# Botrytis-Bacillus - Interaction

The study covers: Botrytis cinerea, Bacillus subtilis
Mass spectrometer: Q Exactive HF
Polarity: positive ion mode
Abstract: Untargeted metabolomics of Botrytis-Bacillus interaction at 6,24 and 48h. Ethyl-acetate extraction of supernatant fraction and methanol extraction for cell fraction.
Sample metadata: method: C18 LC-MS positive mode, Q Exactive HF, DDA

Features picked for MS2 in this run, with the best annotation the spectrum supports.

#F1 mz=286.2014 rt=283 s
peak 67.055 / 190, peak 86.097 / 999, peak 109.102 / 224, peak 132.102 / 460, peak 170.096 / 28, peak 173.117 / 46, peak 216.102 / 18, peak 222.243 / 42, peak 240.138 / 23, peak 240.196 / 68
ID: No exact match. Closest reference: 3-hydroxydecanoyl leucine, CCCCCCCC(O)CC(=O)NC(CC(C)C)C(=O)O ([M+H]+ 302.2326), shifted by -16.0313 (-CH4). That gives C15H27NO4 ([M+H]+). The link is tentative.
Annotated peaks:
  67.055 = C5H7+
  86.097 = C5H12N+
  109.102 = C8H13+
  132.102 = C6H14NO2+
  240.196 = C14H26NO2+ (loss of CH2O2)

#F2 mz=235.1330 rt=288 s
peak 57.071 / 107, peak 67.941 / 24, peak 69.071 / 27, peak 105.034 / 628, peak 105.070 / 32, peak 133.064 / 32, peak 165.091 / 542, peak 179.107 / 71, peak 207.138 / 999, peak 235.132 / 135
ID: Ion formula C14H19O3+; adduct and structure open. Estimated probability 0.99.
Annotated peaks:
  57.071 = C4H9+
  105.034 = C7H5O+
  165.091 = C10H13O2+ (loss of C4H6O)
  179.107 = C11H15O2+ (loss of C3H4O)
  207.138 = C13H19O2+ (loss of CO)
  235.132 = C14H19O3+ (precursor)

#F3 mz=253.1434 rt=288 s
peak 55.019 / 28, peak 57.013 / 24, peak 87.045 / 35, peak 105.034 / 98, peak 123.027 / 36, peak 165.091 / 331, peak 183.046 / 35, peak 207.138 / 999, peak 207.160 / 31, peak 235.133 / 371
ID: Ion C14H21O4+, likely [M+H]+ of C14H20O4; structure open. Estimated probability 0.92.
Annotated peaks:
  105.034 = C7H5O+
  165.091 = C10H13O2+ (loss of C4H8O2)
  207.138 = C13H19O2+ (loss of CH2O2)
  235.133 = C14H19O3+ (loss of H2O)

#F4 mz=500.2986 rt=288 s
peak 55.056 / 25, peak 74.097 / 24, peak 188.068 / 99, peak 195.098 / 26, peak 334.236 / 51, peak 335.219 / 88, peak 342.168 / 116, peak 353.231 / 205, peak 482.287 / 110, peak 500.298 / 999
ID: Ion C27H43NNaO6+, likely [M+Na]+ of C27H43NO6; structure open. Class: Carboxylic acids and derivatives. Estimated probability 0.92.
Annotated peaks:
  74.097 = C4H12N+
  188.068 = C9H11NNaO2+
  334.236 = C18H33NNaO3+
  335.219 = C18H32NaO4+
  342.168 = C18H25NNaO4+
  353.231 = C18H34NaO5+
  482.287 = C27H41NNaO5+ (loss of H2O)
  500.298 = C27H43NNaO6+ (precursor)

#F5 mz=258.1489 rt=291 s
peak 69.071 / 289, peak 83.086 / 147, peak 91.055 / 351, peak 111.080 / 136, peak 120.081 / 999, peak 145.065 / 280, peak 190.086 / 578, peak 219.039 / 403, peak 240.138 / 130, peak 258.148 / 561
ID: Ion formula C16H20NO2+; adduct and structure open. Estimated probability 0.99.
Annotated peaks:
  69.071 = C5H9+
  83.086 = C6H11+
  91.055 = C7H7+
  111.080 = C7H11O+
  120.081 = C8H10N+
  145.065 = C10H9O+
  190.086 = C11H12NO2+ (loss of C5H8)
  240.138 = C16H18NO+ (loss of H2O)
  258.148 = C16H20NO2+ (precursor)

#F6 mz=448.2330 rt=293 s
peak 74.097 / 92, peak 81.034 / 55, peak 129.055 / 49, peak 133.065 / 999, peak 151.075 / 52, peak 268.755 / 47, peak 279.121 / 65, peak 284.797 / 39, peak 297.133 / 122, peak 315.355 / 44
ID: Ion C24H34NO7+, likely [M+NH4]+ of C24H30O7; structure open. Estimated probability 0.95.
Annotated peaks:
  81.034 = C5H5O+
  129.055 = C6H9O3+
  133.065 = C9H9O+

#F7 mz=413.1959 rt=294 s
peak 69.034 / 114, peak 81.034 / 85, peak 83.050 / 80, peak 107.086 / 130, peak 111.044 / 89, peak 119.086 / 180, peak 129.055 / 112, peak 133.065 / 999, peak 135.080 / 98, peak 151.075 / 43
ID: Ion formula probably C24H29O6+. Estimated probability 0.66.
Annotated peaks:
  69.034 = C4H5O+
  81.034 = C5H5O+
  83.050 = C5H7O+
  107.086 = C8H11+
  111.044 = C6H7O2+
  119.086 = C9H11+
  129.055 = C6H9O3+
  133.065 = C9H9O+
  135.080 = C9H11O+
  151.075 = C9H11O2+

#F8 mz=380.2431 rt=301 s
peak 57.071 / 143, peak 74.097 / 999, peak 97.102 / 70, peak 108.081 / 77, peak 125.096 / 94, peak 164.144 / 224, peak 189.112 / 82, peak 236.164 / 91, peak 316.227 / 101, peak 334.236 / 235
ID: Ion formula C21H34NO5+; adduct and structure open. Estimated probability 0.98.
Annotated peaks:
  57.071 = C4H9+
  74.097 = C4H12N+
  97.102 = C7H13+
  108.081 = C7H10N+
  125.096 = C8H13O+
  164.144 = C11H18N+
  189.112 = C9H17O4+

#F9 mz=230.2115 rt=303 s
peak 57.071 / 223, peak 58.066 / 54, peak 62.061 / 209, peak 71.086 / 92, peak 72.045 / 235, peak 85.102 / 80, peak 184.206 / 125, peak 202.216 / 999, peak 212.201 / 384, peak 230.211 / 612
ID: Ion C13H28NO2+, likely [M+H]+ of C13H27NO2; structure open. Estimated probability 0.92.
Annotated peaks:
  57.071 = C4H9+
  58.066 = C3H8N+
  62.061 = C2H8NO+
  71.086 = C5H11+
  72.045 = C3H6NO+
  85.102 = C6H13+
  184.206 = C12H26N+ (loss of CH2O2)
  202.216 = C12H28NO+ (loss of CO)
  212.201 = C13H26NO+ (loss of H2O)
  230.211 = C13H28NO2+ (precursor)

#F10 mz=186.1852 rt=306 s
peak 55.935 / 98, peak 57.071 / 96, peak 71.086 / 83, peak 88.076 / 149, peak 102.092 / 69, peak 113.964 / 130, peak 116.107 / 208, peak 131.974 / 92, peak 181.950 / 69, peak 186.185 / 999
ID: Ion C11H24NO+, likely [M+H]+ of C11H23NO; structure open. Estimated probability 0.99.
Annotated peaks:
  57.071 = C4H9+
  71.086 = C5H11+
  88.076 = C4H10NO+ (loss of C7H14)
  102.092 = C5H12NO+ (loss of C6H12)
  116.107 = C6H14NO+ (loss of C5H10)
  186.185 = C11H24NO+ (precursor)

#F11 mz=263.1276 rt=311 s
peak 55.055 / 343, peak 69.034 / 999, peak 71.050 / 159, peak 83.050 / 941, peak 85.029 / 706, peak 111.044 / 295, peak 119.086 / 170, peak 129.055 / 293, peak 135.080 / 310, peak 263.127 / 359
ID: Ion formula C15H19O4+; adduct and structure open. Estimated probability 0.97.
Annotated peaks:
  55.055 = C4H7+
  69.034 = C4H5O+
  71.050 = C4H7O+
  83.050 = C5H7O+
  85.029 = C4H5O2+
  111.044 = C6H7O2+
  119.086 = C9H11+
  129.055 = C6H9O3+
  135.080 = C9H11O+
  263.127 = C15H19O4+ (precursor)

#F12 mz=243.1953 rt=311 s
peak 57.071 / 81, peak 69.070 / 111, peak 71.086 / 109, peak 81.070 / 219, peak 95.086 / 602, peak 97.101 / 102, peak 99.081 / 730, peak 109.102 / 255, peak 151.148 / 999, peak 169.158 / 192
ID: Ion formula C14H27O3+; adduct and structure open. Estimated probability 0.99.
Annotated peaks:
  57.071 = C4H9+
  69.070 = C5H9+
  71.086 = C5H11+
  81.070 = C6H9+
  95.086 = C7H11+
  97.101 = C7H13+
  99.081 = C6H11O+
  109.102 = C8H13+
  151.148 = C11H19+ (loss of C3H8O3)
  169.158 = C11H21O+ (loss of C3H6O2)

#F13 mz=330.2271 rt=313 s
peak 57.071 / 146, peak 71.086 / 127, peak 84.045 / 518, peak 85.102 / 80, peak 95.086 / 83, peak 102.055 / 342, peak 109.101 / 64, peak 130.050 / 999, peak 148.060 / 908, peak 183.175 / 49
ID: glutamate dodecanoic acid, C17H31NO5, [M+H]+, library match (level 2). SMILES OC(=O)C(CCC(=O)O)NC(=O)CCCCCCCCCCC The spectrum does not place double bonds or branches.
Annotated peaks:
  57.071 = C4H9+
  71.086 = C5H11+
  84.045 = C4H6NO+
  85.102 = C6H13+
  95.086 = C7H11+
  102.055 = C4H8NO2+
  109.101 = C8H13+
  130.050 = C5H8NO3+
  148.060 = C5H10NO4+
  183.175 = C12H23O+

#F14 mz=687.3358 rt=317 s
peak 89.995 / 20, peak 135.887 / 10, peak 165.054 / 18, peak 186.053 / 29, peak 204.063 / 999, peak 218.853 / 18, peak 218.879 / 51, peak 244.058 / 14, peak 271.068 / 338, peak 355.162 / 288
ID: Ion formula C36H48N4NaO8+; adduct and structure open. Class: Benzene and substituted derivatives. Estimated probability 0.97.
Structure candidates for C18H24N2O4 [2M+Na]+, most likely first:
  0.30 Isoxaben, CCC(C)(CC)c1cc(NC(=O)c2c(OC)cccc2OC)on1
  0.70 not listed
Annotated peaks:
  204.063 = C9H11NNaO3+
  271.068 = C9H11N4O6+
  355.162 = C15H23N4O6+

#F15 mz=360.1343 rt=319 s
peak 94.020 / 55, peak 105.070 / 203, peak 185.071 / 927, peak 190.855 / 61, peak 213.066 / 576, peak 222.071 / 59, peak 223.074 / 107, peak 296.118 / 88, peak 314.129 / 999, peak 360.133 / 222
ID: Ion formula C21H18N3O3+; adduct and structure open. Class: Carboxylic acids and derivatives. Estimated probability 1.00.
Annotated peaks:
  105.070 = C8H9+
  185.071 = C11H9N2O+
  213.066 = C12H9N2O2+
  223.074 = C13H9N3O+•
  296.118 = C20H14N3+ (loss of CH2O2 + H2O)
  314.129 = C20H16N3O+ (loss of CH2O2)
  360.133 = C21H18N3O3+ (precursor)

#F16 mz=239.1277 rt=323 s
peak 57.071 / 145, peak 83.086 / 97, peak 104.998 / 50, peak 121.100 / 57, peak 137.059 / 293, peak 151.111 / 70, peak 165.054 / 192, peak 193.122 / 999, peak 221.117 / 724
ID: Ion C13H19O4+, likely [M+H]+ of C13H18O4; structure open. Estimated probability 0.97.
Annotated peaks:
  57.071 = C4H9+
  83.086 = C6H11+
  137.059 = C8H9O2+
  151.111 = C10H15O+ (loss of C3H4O3)
  165.054 = C9H9O3+ (loss of C4H10O)
  193.122 = C12H17O2+ (loss of CH2O2)
  221.117 = C13H17O3+ (loss of H2O)

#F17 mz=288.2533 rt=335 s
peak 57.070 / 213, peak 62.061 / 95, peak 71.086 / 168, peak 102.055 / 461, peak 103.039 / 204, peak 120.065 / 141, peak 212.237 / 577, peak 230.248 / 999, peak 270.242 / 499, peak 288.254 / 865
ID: Ion C16H34NO3+, likely [M+H]+ of C16H33NO3; structure open. Estimated probability 0.97.
Annotated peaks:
  57.070 = C4H9+
  62.061 = C2H8NO+
  71.086 = C5H11+
  102.055 = C4H8NO2+
  103.039 = C4H7O3+
  120.065 = C4H10NO3+
  212.237 = C14H30N+ (loss of C2H4O3)
  230.248 = C14H32NO+ (loss of C2H2O2)
  288.254 = C16H34NO3+ (precursor)

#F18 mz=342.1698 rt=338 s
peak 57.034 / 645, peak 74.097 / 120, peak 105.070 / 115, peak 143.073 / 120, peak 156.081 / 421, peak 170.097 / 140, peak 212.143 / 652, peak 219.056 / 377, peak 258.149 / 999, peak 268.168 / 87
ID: Ion formula C20H24NO4+; adduct and structure open. Estimated probability 1.00.
Annotated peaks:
  57.034 = C3H5O+
  74.097 = C4H12N+
  105.070 = C8H9+
  143.073 = C10H9N+•
  156.081 = C11H10N+
  170.097 = C12H12N+
  212.143 = C15H18N+
  258.149 = C16H20NO2+ (loss of C4H4O2)

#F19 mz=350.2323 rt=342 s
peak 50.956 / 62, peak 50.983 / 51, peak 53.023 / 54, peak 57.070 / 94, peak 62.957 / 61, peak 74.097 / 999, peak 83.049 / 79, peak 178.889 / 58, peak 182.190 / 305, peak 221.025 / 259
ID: Ion formula C20H32NO4+; adduct and structure open. Estimated probability 0.91.
Structure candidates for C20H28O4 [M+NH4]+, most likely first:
  0.12 Hulupone, CC(C)=CCC1(CC=C(C)C)C(=O)C(O)=C(C(=O)CC(C)C)C1=O
  0.88 not listed
Annotated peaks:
  57.070 = C4H9+
  74.097 = C4H12N+
  83.049 = C5H7O+
  182.190 = C12H24N+

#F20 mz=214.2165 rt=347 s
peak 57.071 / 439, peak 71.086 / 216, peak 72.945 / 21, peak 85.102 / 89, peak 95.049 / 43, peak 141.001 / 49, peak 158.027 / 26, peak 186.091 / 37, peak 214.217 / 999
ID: Ion formula C13H28NO+; adduct and structure open. Estimated probability 1.00.
Annotated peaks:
  57.071 = C4H9+
  71.086 = C5H11+
  85.102 = C6H13+
  214.217 = C13H28NO+ (precursor)

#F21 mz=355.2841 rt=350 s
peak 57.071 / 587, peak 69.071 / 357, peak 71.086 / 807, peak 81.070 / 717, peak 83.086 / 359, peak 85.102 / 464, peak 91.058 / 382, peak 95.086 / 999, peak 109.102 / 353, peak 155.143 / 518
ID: Ion formula C21H39O4+; adduct and structure open. Estimated probability 1.00.
Annotated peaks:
  57.071 = C4H9+
  69.071 = C5H9+
  71.086 = C5H11+
  81.070 = C6H9+
  83.086 = C6H11+
  85.102 = C6H13+
  95.086 = C7H11+
  109.102 = C8H13+
  155.143 = C10H19O+

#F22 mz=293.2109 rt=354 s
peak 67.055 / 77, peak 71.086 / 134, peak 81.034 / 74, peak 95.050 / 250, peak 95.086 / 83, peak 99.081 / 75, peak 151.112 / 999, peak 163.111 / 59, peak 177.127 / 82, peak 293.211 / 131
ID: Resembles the [M+H]+ spectrum of FA 18:3;O (m/z 295.2268); the precursor differs by -H2. Likely C18H28O3, observed as [M+H]+. The formula is firmer than the structure.
Annotated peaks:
  67.055 = C5H7+
  71.086 = C5H11+
  81.034 = C5H5O+
  95.050 = C6H7O+
  95.086 = C7H11+
  99.081 = C6H11O+
  151.112 = C10H15O+
  163.111 = C11H15O+
  177.127 = C12H17O+
  293.211 = C18H29O3+ (precursor)

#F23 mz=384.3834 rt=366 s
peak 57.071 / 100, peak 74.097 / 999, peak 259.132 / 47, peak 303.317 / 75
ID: Ion formula C24H50NO2+; adduct and structure open. Class: Fatty Acyls. Estimated probability 0.99.
Annotated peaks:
  57.071 = C4H9+
  74.097 = C4H12N+

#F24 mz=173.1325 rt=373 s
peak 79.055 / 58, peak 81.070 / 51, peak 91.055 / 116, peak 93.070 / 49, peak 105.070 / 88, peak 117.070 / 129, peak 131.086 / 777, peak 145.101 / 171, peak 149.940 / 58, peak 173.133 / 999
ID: Ion formula C13H17+; adduct and structure open. Estimated probability 0.99.
Annotated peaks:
  79.055 = C6H7+ (loss of C7H10)
  81.070 = C6H9+ (loss of C7H8)
  91.055 = C7H7+ (loss of C6H10)
  93.070 = C7H9+ (loss of C6H8)
  105.070 = C8H9+ (loss of C5H8)
  117.070 = C9H9+ (loss of C4H8)
  131.086 = C10H11+ (loss of C3H6)
  145.101 = C11H13+ (loss of C2H4)
  173.133 = C13H17+ (precursor)

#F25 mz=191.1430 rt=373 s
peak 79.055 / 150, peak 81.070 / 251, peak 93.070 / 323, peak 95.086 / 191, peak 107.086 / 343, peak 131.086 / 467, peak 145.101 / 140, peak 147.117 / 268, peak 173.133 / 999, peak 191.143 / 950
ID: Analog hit: 2-[(2R,8S,8aR)-8,8a-dimethyl-2,3,5,6,7,8-hexahydro-1H-naphthalen-2-yl]prop-2-enoic acid | C=C(C(=O)O)C1CC=C2CCCC(C)C2(C)C1 | [M+H-H2O]+ | delta -26.0157 | -C2H2. That gives C13H19O+. Treat the relationship as a lead only.
Annotated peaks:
  79.055 = C6H7+
  81.070 = C6H9+
  93.070 = C7H9+ (loss of C6H10O)
  95.086 = C7H11+ (loss of C6H8O)
  107.086 = C8H11+ (loss of C5H8O)
  131.086 = C10H11+ (loss of C3H8O)
  145.101 = C11H13+ (loss of C2H6O)
  147.117 = C11H15+ (loss of C2H4O)
  173.133 = C13H17+ (loss of H2O)
  191.143 = C13H19O+ (precursor)

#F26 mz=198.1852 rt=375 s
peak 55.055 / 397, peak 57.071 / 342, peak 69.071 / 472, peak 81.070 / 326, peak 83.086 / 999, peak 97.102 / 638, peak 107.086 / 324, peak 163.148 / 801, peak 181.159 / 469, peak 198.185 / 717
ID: Ion formula C12H24NO+; adduct and structure open. Class: Fatty Acyls. Estimated probability 1.00.
Structure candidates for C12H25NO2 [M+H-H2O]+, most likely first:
  0.07 3-hydroxydodecanamide, CCCCCCCCCC(O)CC(N)=O
  0.03 CCCCCCC(O)CCCCC(N)=O (in silico)
  0.90 not listed
Annotated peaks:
  55.055 = C4H7+
  57.071 = C4H9+
  69.071 = C5H9+
  81.070 = C6H9+
  83.086 = C6H11+
  97.102 = C7H13+
  107.086 = C8H11+ (loss of C4H13NO)
  163.148 = C12H19+ (loss of H2O + NH3)
  181.159 = C12H21O+ (loss of NH3)
  198.185 = C12H24NO+ (precursor)

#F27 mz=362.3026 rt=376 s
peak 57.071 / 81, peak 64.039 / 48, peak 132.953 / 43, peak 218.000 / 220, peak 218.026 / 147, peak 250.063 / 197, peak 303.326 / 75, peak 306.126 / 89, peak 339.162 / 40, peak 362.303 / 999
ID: Not annotated.

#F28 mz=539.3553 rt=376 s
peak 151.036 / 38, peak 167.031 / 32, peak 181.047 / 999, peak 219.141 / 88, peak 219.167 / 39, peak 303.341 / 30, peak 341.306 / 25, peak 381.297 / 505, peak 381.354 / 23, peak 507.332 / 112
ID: Ion formula C28H52NaO8+; adduct and structure open. Estimated probability 0.94.
Annotated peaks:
  181.047 = C7H10NaO4+
  381.297 = C21H42NaO4+

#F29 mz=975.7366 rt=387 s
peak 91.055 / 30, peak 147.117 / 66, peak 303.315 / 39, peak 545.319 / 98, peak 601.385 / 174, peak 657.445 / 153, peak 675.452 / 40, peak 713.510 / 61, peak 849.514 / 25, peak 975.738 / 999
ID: No annotation.

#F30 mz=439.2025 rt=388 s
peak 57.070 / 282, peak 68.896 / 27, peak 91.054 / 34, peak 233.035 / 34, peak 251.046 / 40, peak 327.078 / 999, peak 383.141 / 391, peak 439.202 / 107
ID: Ion C26H32O4P+, likely [M+H]+ of C26H31O4P; structure open. Estimated probability 0.98.
Structure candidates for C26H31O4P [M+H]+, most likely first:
  0.16 bis(4-tert-butylphenyl) phenyl phosphate, CC(C)(C)c1ccc(OP(=O)(Oc2ccccc2)Oc2ccc(C(C)(C)C)cc2)cc1
  0.15 bis(2-tert-butylphenyl) phenyl phosphate, CC(C)(C)c1ccccc1OP(=O)(Oc1ccccc1)Oc1ccccc1C(C)(C)C
  0.05 (2,4-ditert-butylphenyl) diphenyl phosphate, CC(C)(C)c1ccc(OP(=O)(Oc2ccccc2)Oc2ccccc2)c(C(C)(C)C)c1
  0.03 bis(3-tert-butylphenyl) phenyl phosphate, CC(C)(C)c1cccc(OP(=O)(Oc2ccccc2)Oc2cccc(C(C)(C)C)c2)c1
  0.61 not listed
Annotated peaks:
  57.070 = C4H9+
  327.078 = C18H16O4P+
  383.141 = C22H24O4P+ (loss of C4H8)
  439.202 = C26H32O4P+ (precursor)
